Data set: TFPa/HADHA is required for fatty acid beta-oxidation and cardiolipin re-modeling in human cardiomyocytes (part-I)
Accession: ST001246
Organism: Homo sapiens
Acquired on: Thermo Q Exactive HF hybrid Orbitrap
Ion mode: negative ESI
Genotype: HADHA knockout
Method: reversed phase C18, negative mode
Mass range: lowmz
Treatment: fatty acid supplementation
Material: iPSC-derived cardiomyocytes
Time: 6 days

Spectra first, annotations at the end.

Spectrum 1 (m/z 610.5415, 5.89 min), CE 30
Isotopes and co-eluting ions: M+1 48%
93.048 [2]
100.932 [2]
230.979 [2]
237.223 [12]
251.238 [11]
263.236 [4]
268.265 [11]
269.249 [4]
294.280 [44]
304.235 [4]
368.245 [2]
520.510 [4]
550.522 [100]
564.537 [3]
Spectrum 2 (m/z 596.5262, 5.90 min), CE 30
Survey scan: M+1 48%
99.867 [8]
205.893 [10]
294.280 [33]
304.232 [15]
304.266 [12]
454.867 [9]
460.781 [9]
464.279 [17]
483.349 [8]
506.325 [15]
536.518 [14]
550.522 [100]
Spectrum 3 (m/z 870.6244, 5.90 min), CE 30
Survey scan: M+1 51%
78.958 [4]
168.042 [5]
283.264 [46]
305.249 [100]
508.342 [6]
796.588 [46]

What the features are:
1 (610.5415): [M+CH3COO]- of Cer 35:1;O2, C35H69NO3; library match, given at the level the spectrum supports.
Annotated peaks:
- 550.522 C35H68NO3- loss of C2H4O2
- 294.280 C19H36NO-
- 269.249 C17H33O2-
- 268.265 C17H34NO-
- 251.238 C17H31O-
- 237.223 C16H29O-
2 (596.5262): The ion is C36H70NO5-. Another ion of the same compound would help confirm this.
Annotated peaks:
- 550.522 C35H68NO3- loss of CH2O2
- 294.280 C19H36NO-
3 (870.6244): phosphatidylcholine; PC 18:0_20:3; C46H86NO8P; [M+CH3COO]-.
Annotated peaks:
- 796.588 C45H83NO8P- loss of C3H6O2
- 508.342 C25H51NO7P-
- 305.249 C20H33O2-
- 283.264 C18H35O2-
